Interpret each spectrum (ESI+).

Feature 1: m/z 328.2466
    [97.0658, 6]
    [98.9840, 16]
    [119.0869, 6]
    [125.0952, 9] C8H13O+
    [131.0847, 7] C10H11+
    [133.1011, 8] C10H13+
    [149.1436, 6]
    [151.0751, 12] C9H11O2+
    [153.0914, 7] C9H13O2+
    [155.1066, 14] C9H15O2+
    [163.1107, 12] C11H15O+
    [172.1320, 14] C9H18NO2+
    [184.1329, 17] C10H18NO2+
    [202.1445, 8]
    [222.1334, 6]
    [224.1616, 9]
    [226.8841, 17]
    [238.2732, 6]
    [257.1886, 35] C18H25O+ (H9NO3 lost)
    [270.2268, 14]
    [274.2187, 13]
    [275.2001, 100] C18H27O2+ (2 H2O + NH3 lost)
    [283.0292, 12]
    [292.2262, 78] C18H30NO2+ (2 H2O lost)
    [293.2094, 52] C18H29O3+ (H2O + NH3 lost)
    [310.2361, 40] C18H32NO3+ (H2O lost)
    [328.2419, 30]
Call: Composition C18H34NO4+; not identified further. (p = 1.00). tR 286 s.

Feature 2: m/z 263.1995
    [93.0698, 5] C7H9+
    [95.0854, 4] C7H11+
    [105.0697, 3] C8H9+
    [107.0854, 5] C8H11+
    [109.1010, 4] C8H13+
    [119.0853, 4] C9H11+
    [121.1010, 8] C9H13+
    [133.1009, 5] C10H13+
    [135.1165, 8] C10H15+
    [147.0801, 2] C10H11O+
    [147.1165, 6] C11H15+
    [149.1322, 9] C11H17+
    [161.0957, 4] C11H13O+
    [161.1321, 8] C12H17+
    [163.1477, 5] C12H19+
    [171.1164, 3]
    [175.1113, 5] C12H15O+ (C5H12O lost)
    [179.1062, 4] C11H15O2+ (C6H12 lost)
    [189.1269, 3] C13H17O+ (C4H10O lost)
    [193.1219, 7] C12H17O2+ (C5H10 lost)
    [203.1789, 10] C15H23+ (C2H4O2 lost)
    [207.1375, 8] C13H19O2+ (C4H8 lost)
    [217.1581, 4] C15H21O+ (C2H6O lost)
    [217.1945, 3] C16H25+ (CH2O2 lost)
    [221.1530, 5] C14H21O2+ (C3H6 lost)
    [227.1789, 7] C17H23+ (2 H2O lost)
    [245.1895, 12] C17H25O+ (H2O lost)
    [263.1998, 100] C17H27O2+ precursor
Call: Composition C17H27O2+; not identified further. (p = 1.00). tR 483 s.

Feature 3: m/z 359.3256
    [177.1004, 8]
    [181.0026, 6]
    [203.0637, 5]
    [217.0066, 7]
    [247.9153, 4]
    [272.0656, 7]
    [278.2108, 6]
    [300.1503, 5]
    [327.1395, 15]
    [328.2312, 8]
    [331.1819, 9]
    [341.3133, 68]
    [342.2993, 100] C20H40NO3+ (NH3 lost)
    [354.9879, 8]
    [357.3546, 8]
Call: Composition C20H43N2O3+; not identified further. Class: Carboxylic acids and derivatives. (p = 0.92). tR 569 s.
Structure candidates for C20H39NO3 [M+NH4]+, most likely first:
  N-octadecanoyl-glycine, CCCCCCCCCCCCCCCCCC(=O)NCC(=O)O 0.30
  16-(butanoylamino)hexadecanoic acid, CCCC(=O)NCCCCCCCCCCCCCCCC(=O)O 0.03
  something else 0.67

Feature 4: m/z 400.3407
    [95.0854, 1] C7H11+
    [97.1010, 1]
    [109.1009, 1] C8H13+
    [123.1164, 1] C9H15+
    [137.1317, 1]
    [144.1015, 4] C7H14NO2+
    [145.1052, 1]
    [151.1113, 3] C10H15O+
    [159.1163, 1]
    [165.1270, 5] C11H17O+
    [177.1271, 1] C12H17O+
    [208.0698, 1]
    [235.0801, 1]
    [239.2364, 5] C16H31O+
    [240.2400, 3]
    [251.1112, 1]
    [257.2469, 1] C16H33O2+
    [258.2500, 1]
    [318.1420, 4]
    [341.2677, 21] C20H37O4+ (C3H9N lost)
    [342.2712, 18]
    [400.3414, 100] C23H46NO4+ precursor
Call: Composition C23H46NO4+; not identified further. Class: Fatty Acyls. (p = 1.00). tR 1016 s.

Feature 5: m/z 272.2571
    [90.1249, 4]
    [94.8990, 4]
    [95.0854, 17] C7H11+
    [97.0639, 4] C6H9O+
    [109.1006, 12] C8H13+
    [128.9523, 5]
    [129.9642, 4]
    [137.1317, 5] C10H17+
    [211.2056, 10] C14H27O+ (C2H7NO lost)
    [228.7928, 4]
    [230.1399, 5]
    [244.2635, 14] C15H34NO+ (CO lost)
    [254.1122, 5]
    [254.2470, 31] C16H32NO+ (H2O lost)
    [254.2827, 7]
    [255.2311, 84] C16H31O2+ (NH3 lost)
    [264.9582, 4]
    [272.2578, 100] C16H34NO2+ precursor
Call: Ion C16H34NO2+, likely [M+H]+ of C16H33NO2; structure open. Class: Organonitrogen compounds. (p = 0.96). tR 1049 s.
Structure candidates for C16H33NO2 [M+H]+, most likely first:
  Myristoyl Ethanolamide, CCCCCCCCCCCCCC(=O)NCCO 0.17
  something else 0.83

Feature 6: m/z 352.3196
    [95.0854, 54] C7H11+
    [97.1010, 9] C7H13+
    [107.0854, 5] C8H11+
    [109.1009, 45] C8H13+
    [111.1166, 5] C8H15+
    [121.1007, 10] C9H13+
    [123.1165, 34] C9H15+
    [133.1009, 6] C10H13+
    [135.1166, 10] C10H15+
    [137.1320, 16] C10H17+
    [141.1269, 13] C9H17O+
    [147.1163, 5] C11H15+
    [149.1319, 6] C11H17+
    [151.1476, 6] C11H19+
    [161.1320, 13] C12H17+
    [163.1476, 5] C12H19+
    [173.1319, 5] C13H17+
    [175.1475, 5] C13H19+
    [179.1425, 8] C12H19O+
    [187.1476, 5] C14H19+
    [195.1738, 8] C13H23O+
    [251.1995, 7] C16H27O2+
    [289.2878, 5] C21H37+ (CH5NO2 lost)
    [299.2723, 11] C22H35+ (2 H2O + NH3 lost)
    [307.2988, 9] C21H39O+ (CH3NO lost)
    [317.2829, 27] C22H37O+ (H2O + NH3 lost)
    [335.2934, 100] C22H39O2+ (NH3 lost)
    [352.3220, 9] C22H42NO2+ precursor
Call: Composition C22H42NO2+; not identified further. (p = 0.99). tR 1228 s.

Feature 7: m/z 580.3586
    [95.0853, 5] C7H11+
    [97.1010, 4]
    [99.0439, 13] C5H7O2+
    [109.1009, 4] C8H13+
    [124.0754, 7] C7H10NO+
    [173.0804, 6] C8H13O4+
    [184.0728, 7] C5H15NO4P+
    [267.2673, 5] C18H35O+
    [341.3039, 6] C21H41O3+
    [395.3144, 12] C24H43O4+
    [439.3408, 100] C26H47O5+
Call: Composition C28H55NO9P+; not identified further. Class: Glycerophospholipids. (p = 0.99). tR 1416 s.

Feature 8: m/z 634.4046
    [91.0541, 12] C7H7+
    [93.0697, 27] C7H9+
    [95.0854, 7] C7H11+
    [97.1010, 5] C7H13+
    [107.0853, 13] C8H11+
    [109.1011, 6] C8H13+
    [123.1165, 4]
    [135.0800, 34] C9H11O+
    [155.0100, 5] C3H8O5P+
    [178.1219, 4]
    [184.0730, 4] C5H15NO4P+
    [196.1328, 3]
    [209.1165, 17] C12H17O3+
    [243.1218, 5] C12H19O5+
    [267.2675, 8] C18H35O+
    [294.3140, 4]
    [341.3039, 100] C21H41O3+
    [475.3768, 53] C30H51O4+
    [493.3873, 48] C30H53O5+
Call: Composition C32H61NO9P+; not identified further. Class: Glycerophospholipids. (p = 0.97). tR 1538 s.

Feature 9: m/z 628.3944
    [95.0490, 3]
    [121.0643, 6] C8H9O+
    [135.0800, 35] C9H11O+
    [163.0749, 13] C10H11O2+
    [237.1113, 100] C13H17O4+
    [294.3145, 11] C20H40N+
    [362.1352, 4]
    [385.3453, 21] C27H45O+
    [392.2915, 19] C20H43NO4P+
    [395.3122, 4]
    [413.3404, 16] C28H45O2+
    [487.3774, 41] C31H51O4+
    [628.3970, 9] C33H59NO8P+ precursor
Call: Lipid: PE 28:4 (C33H58NO8P, [M+H]+). tR 1554 s.

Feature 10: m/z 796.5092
    [93.0696, 5] C7H9+
    [95.0492, 5] C6H7O+
    [105.0697, 6] C8H9+
    [109.0643, 6] C7H9O+
    [117.0692, 5] C9H9+
    [119.0851, 7] C9H11+
    [129.0543, 5] C6H9O3+
    [129.0697, 5] C10H9+
    [131.0852, 7] C10H11+
    [143.0850, 5] C11H11+
    [145.1004, 5] C11H13+
    [147.0798, 12] C10H11O+
    [149.0959, 4] C10H13O+
    [157.1008, 6] C12H13+
    [169.1008, 4] C13H13+
    [171.1164, 8] C13H15+
    [184.0729, 100] C5H15NO4P+
    [199.1103, 5]
    [266.2837, 65] C18H36N+
    [284.2939, 9] C18H38NO+
    [317.1745, 6] C19H25O4+
    [341.3059, 5]
    [364.2599, 54] C18H39NO4P+
    [397.2365, 6] C25H33O4+
    [415.2464, 6]
    [613.4435, 16]
    [778.5004, 5] C43H73NO9P+ (H2O lost)
    [796.5128, 12] C43H75NO10P+ precursor
Call: Composition C43H75NO10P+; not identified further. Class: Glycerophospholipids. (p = 0.96). tR 1624 s.

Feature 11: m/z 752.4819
    [91.0541, 58] C7H7+
    [93.0698, 29] C7H9+
    [95.0490, 73] C6H7O+
    [95.0854, 45] C7H11+
    [105.0698, 47] C8H9+
    [117.0697, 78] C9H9+
    [119.0853, 100] C9H11+
    [129.0696, 62] C10H9+
    [131.0852, 82] C10H11+
    [133.1009, 28] C10H13+
    [135.0801, 26] C9H11O+
    [141.0696, 31] C11H9+
    [143.0852, 79] C11H11+
    [145.1008, 47] C11H13+
    [147.0801, 46] C10H11O+
    [157.1008, 30] C12H13+
    [161.0957, 84] C11H13O+
    [169.1008, 60] C13H13+
    [171.1164, 30] C13H15+
    [184.0729, 59] C5H15NO4P+
    [187.1113, 26] C13H15O+
    [195.1163, 33] C15H15+
    [211.1475, 29] C16H19+
    [213.1267, 27] C15H17O+
    [229.1583, 29] C16H21O+
    [314.2109, 29] C20H28NO2+
    [341.3040, 46] C21H41O3+
    [611.4655, 41] C39H63O5+
Call: Composition C41H71NO9P+; not identified further. Class: Glycerophospholipids. (p = 0.95). tR 2069 s.

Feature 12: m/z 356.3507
    [95.0852, 6] C7H11+
    [109.1008, 4]
    [286.0095, 5]
    [338.3409, 9] C22H44NO+ (H2O lost)
    [339.3247, 100] C22H43O2+ (NH3 lost)
    [356.3525, 13] C22H46NO2+ precursor
Call: Composition C22H46NO2+; not identified further. Class: Organonitrogen compounds. (p = 1.00). tR 2087 s.

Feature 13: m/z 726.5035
    [91.0541, 11] C7H7+
    [93.0697, 8] C7H9+
    [95.0854, 14] C7H11+
    [97.1010, 6] C7H13+
    [105.0697, 12] C8H9+
    [109.1010, 11] C8H13+
    [119.0852, 24] C9H11+
    [121.1008, 6] C9H13+
    [123.1165, 7] C9H15+
    [131.0852, 11] C10H11+
    [133.1009, 18] C10H13+
    [135.1166, 6] C10H15+
    [145.1009, 9] C11H13+
    [147.1165, 10] C11H15+
    [157.1010, 9] C12H13+
    [159.1165, 7] C12H15+
    [161.1320, 25] C12H17+
    [171.1163, 10] C13H15+
    [184.0729, 20] C5H15NO4P+
    [203.1788, 22] C15H23+
    [217.1946, 6] C16H25+
    [227.1789, 15] C17H23+
    [245.1895, 13] C17H25O+
    [288.2315, 8] C19H30NO+
    [301.2151, 10] C20H29O2+
    [341.3040, 100] C21H41O3+
    [395.3140, 7] C24H43O4+
    [585.4867, 63] C38H65O4+
Call: Composition C40H73NO8P+; not identified further. Class: Glycerophospholipids. (p = 1.00). tR 2343 s.

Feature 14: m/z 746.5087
    [91.0540, 22] C7H7+
    [93.0698, 24] C7H9+
    [95.0853, 20] C7H11+
    [105.0697, 23] C8H9+
    [107.0853, 19] C8H11+
    [117.0697, 21] C9H9+
    [119.0853, 22] C9H11+
    [121.1010, 13] C9H13+
    [129.0543, 31] C6H9O3+
    [129.0696, 14] C10H9+
    [131.0852, 27] C10H11+
    [133.1011, 22] C10H13+
    [143.0851, 16] C11H11+
    [145.1010, 17] C11H13+
    [147.1165, 12] C11H15+
    [155.0851, 11] C12H11+
    [157.1008, 17] C12H13+
    [159.1167, 13] C12H15+
    [169.1009, 13] C13H13+
    [171.1161, 15] C13H15+
    [184.0729, 100] C5H15NO4P+
    [199.1477, 11] C15H19+
    [266.2838, 41] C18H36N+
    [267.2101, 18] C20H27+
    [364.2600, 63] C18H39NO4P+
    [383.2573, 92] C25H35O3+
    [605.4929, 18] C41H65O3+
    [746.5042, 14] C43H73NO7P+ precursor
Call: Composition C43H73NO7P+; not identified further. Class: Glycerophospholipids. (p = 0.92). tR 2401 s.

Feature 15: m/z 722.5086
    [93.0697, 19] C7H9+
    [95.0854, 15] C7H11+
    [105.0697, 15] C8H9+
    [107.0854, 16] C8H11+
    [109.1009, 9] C8H13+
    [117.0697, 21] C9H9+
    [119.0853, 20] C9H11+
    [121.1009, 13] C9H13+
    [129.0543, 31] C6H9O3+
    [131.0853, 32] C10H11+
    [133.1009, 14] C10H13+
    [135.1165, 12] C10H15+
    [145.1008, 20] C11H13+
    [149.1321, 10] C11H17+
    [157.1009, 11] C12H13+
    [159.1165, 14] C12H15+
    [169.1009, 12] C13H13+
    [171.1162, 10] C13H15+
    [183.1163, 12] C14H15+
    [184.0728, 26] C5H15NO4P+
    [201.1633, 34] C15H21+
    [243.2102, 23] C18H27+
    [266.2837, 36] C18H36N+
    [267.2100, 32] C20H27+
    [285.2204, 14] C20H29O+
    [359.2571, 100] C23H35O3+
    [364.2600, 62] C18H39NO4P+
    [581.4910, 18] C39H65O3+
Call: Composition C41H73NO7P+; not identified further. (p = 0.99). tR 2445 s.

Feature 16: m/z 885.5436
    [95.0851, 6] C7H11+
    [104.9366, 4]
    [131.0854, 4]
    [143.0838, 4]
    [157.1015, 5] C12H13+
    [171.1174, 8] C13H15+
    [173.1314, 7] C13H17+
    [183.1151, 4]
    [184.0729, 20] C9H12O4+•
    [187.1476, 6] C14H19+
    [201.1631, 7] C15H21+
    [241.1957, 6]
    [243.2095, 13] C18H27+
    [257.2253, 12] C19H29+
    [267.2101, 35] C20H27+
    [285.2202, 51] C20H29O+
    [288.2111, 4]
    [333.0131, 4]
    [341.2462, 90] C23H33O2+
    [341.3036, 100] C21H41O3+
    [359.2552, 9]
    [417.6819, 4]
    [455.1512, 4]
    [483.3879, 4]
    [529.7233, 4]
    [625.5164, 33]
    [677.5938, 5]
    [798.5099, 13]
Call: Ion C47H82O13P+, likely [M+H]+ of C47H81O13P; structure open. Class: Glycerophospholipids. (p = 0.97). tR 2461 s.

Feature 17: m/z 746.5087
    [91.0540, 75] C7H7+
    [93.0697, 51] C7H9+
    [95.0854, 37] C7H11+
    [105.0696, 55] C8H9+
    [107.0852, 34] C8H11+
    [117.0695, 62] C9H9+
    [119.0852, 50] C9H11+
    [121.1009, 23] C9H13+
    [129.0543, 45] C6H9O3+
    [129.0695, 41] C10H9+
    [131.0851, 63] C10H11+
    [133.1008, 33] C10H13+
    [141.0697, 15] C11H9+
    [143.0850, 34] C11H11+
    [145.1007, 39] C11H13+
    [147.1163, 23] C11H15+
    [155.0850, 19] C12H11+
    [157.1007, 32] C12H13+
    [159.1164, 29] C12H15+
    [169.1008, 24] C13H13+
    [171.1163, 24] C13H15+
    [173.1320, 15] C13H17+
    [183.1160, 21] C14H15+
    [184.0728, 91] C5H15NO4P+
    [266.2835, 100] C18H36N+
    [364.2597, 50] C18H39NO4P+
    [383.2569, 31] C25H35O3+
    [463.2193, 19]
Call: Composition C43H73NO7P+; not identified further. Class: Glycerophospholipids. (p = 0.92). tR 2477 s.

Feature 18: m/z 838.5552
    [183.9653, 10]
    [313.2753, 6]
    [341.3228, 25]
    [369.3134, 9] C26H41O+
    [398.1569, 6] C15H29NO9P+
    [402.2182, 17] C23H33NO3P+
    [447.3549, 6]
    [496.5509, 6]
    [560.5300, 5]
    [561.2650, 7]
    [601.7331, 12]
    [602.4040, 14]
    [620.3894, 28] C31H59NO9P+
    [652.7029, 8]
    [653.5492, 100]
    [661.6292, 7]
    [697.5736, 84] C45H77O5+
    [699.0078, 5]
    [701.8593, 5]
    [740.6718, 26]
    [779.5869, 10]
    [782.5255, 19]
    [788.4720, 8]
    [795.4736, 8]
    [801.1210, 6]
    [802.6930, 6]
    [806.4774, 23]
    [820.5374, 66]
Call: Fragments are those of a phosphatidylserine. Mass fits PS 40:5, C46H80NO10P, as [M+H]+. Only the total of carbons and double bonds is known. tR 2488 s.

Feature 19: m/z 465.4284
    [95.0855, 50] C7H11+
    [97.1011, 100] C7H13+
    [109.1011, 45] C8H13+
    [111.1168, 73] C8H15+
    [121.1011, 16] C9H13+
    [123.1167, 33] C9H15+
    [125.1323, 26] C9H17+
    [127.1114, 9] C8H15O+
    [135.1167, 19] C10H15+
    [137.1323, 18] C10H17+
    [139.1116, 12] C9H15O+
    [149.1323, 18] C11H17+
    [151.1480, 11] C11H19+
    [153.1273, 12] C10H17O+
    [163.1479, 12] C12H19+
    [165.1271, 8] C11H17O+
    [167.1427, 10] C11H19O+
    [175.1478, 9] C13H19+
    [177.1635, 10] C13H21+
    [179.1429, 9] C12H19O+
    [181.1586, 8] C12H21O+
    [347.3665, 17] C25H47+
    [357.3510, 22]
    [365.3770, 33] C25H49O+
    [375.3615, 67] C26H47O+ (C4H10O2 lost)
    [393.3720, 34] C26H49O2+ (C4H8O lost)
    [411.3826, 14] C26H51O3+ (C4H6 lost)
    [465.4297, 13] C30H57O3+ precursor
Call: Best ion formula, uncertain: C30H57O3+. (p = 0.58). tR 2600 s.

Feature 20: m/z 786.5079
    [121.1010, 3]
    [184.0729, 100] C5H15NO4P+
    [385.2728, 3]
    [601.5165, 6] C39H69O4+
    [645.4847, 30]
    [688.4420, 4]
    [743.4613, 5] C43H68O8P+ (C2H5N lost)
    [786.5014, 11] C45H73NO8P+ precursor
Call: Composition C45H73NO8P+; not identified further. (p = 0.95). tR 2785 s.

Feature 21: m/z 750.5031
    [91.0541, 28] C7H7+
    [93.0697, 18] C7H9+
    [95.0854, 21] C7H11+
    [105.0697, 22] C8H9+
    [107.0854, 12] C8H11+
    [109.1010, 15] C8H13+
    [117.0697, 32] C9H9+
    [119.0853, 30] C9H11+
    [121.1009, 14] C9H13+
    [129.0695, 31] C10H9+
    [131.0852, 26] C10H11+
    [133.1009, 18] C10H13+
    [143.0851, 23] C11H11+
    [145.1008, 21] C11H13+
    [147.1165, 14] C11H15+
    [157.1008, 27] C12H13+
    [159.1165, 17] C12H15+
    [161.1321, 11] C12H17+
    [171.1164, 27] C13H15+
    [184.0729, 89] C5H15NO4P+
    [185.1319, 22] C14H17+
    [227.1789, 23] C17H23+
    [251.1792, 20] C19H23+
    [269.1891, 14] C19H25O+
    [312.2312, 14] C21H30NO+
    [341.3040, 100] C21H41O3+
    [387.2881, 18] C25H39O3+
    [609.4852, 89]
Call: Composition C42H73NO8P+; not identified further. Class: Glycerophospholipids. (p = 1.00). tR 2787 s.

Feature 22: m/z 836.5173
    [91.0541, 54] C7H7+
    [93.0697, 38] C7H9+
    [95.0854, 18] C7H11+
    [105.0696, 35] C8H9+
    [107.0853, 23] C8H11+
    [109.1008, 12] C8H13+
    [117.0696, 32] C9H9+
    [119.0853, 43] C9H11+
    [121.1009, 18] C9H13+
    [129.0695, 18] C10H9+
    [131.0851, 46] C10H11+
    [133.1010, 24] C10H13+
    [135.1163, 10] C10H15+
    [143.0850, 18] C11H11+
    [145.1009, 32] C11H13+
    [147.1163, 12] C11H15+
    [155.0850, 8] C12H11+
    [157.1008, 11] C12H13+
    [159.1164, 23] C12H15+
    [161.1322, 13] C12H17+
    [169.1009, 8] C13H13+
    [171.1164, 11] C13H15+
    [173.1317, 12] C13H17+
    [185.1323, 7] C14H17+
    [201.1636, 12] C15H21+
    [354.2773, 20]
    [385.2734, 17] C25H37O3+
    [695.5023, 100] C47H67O4+
Call: Composition C49H75NO8P+; not identified further. Class: Glycerophospholipids. (p = 1.00). tR 2854 s.

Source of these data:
Organism or sample type: Mus musculus
MS platform: LTQ Orbitrap Velos
Preparation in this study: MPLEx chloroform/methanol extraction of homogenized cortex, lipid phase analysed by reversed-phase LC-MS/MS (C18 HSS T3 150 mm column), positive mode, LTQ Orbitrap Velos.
Strain: C57BL/6J
Time: 6 days
Extract: MPLEx chloroform/methanol, lipid phase
Method: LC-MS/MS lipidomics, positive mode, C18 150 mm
Material: brain cortex
Treatment: West Nile virus E218A mutant
Dataset: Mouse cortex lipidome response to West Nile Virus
Keywords: omics, lipidomics, WNV
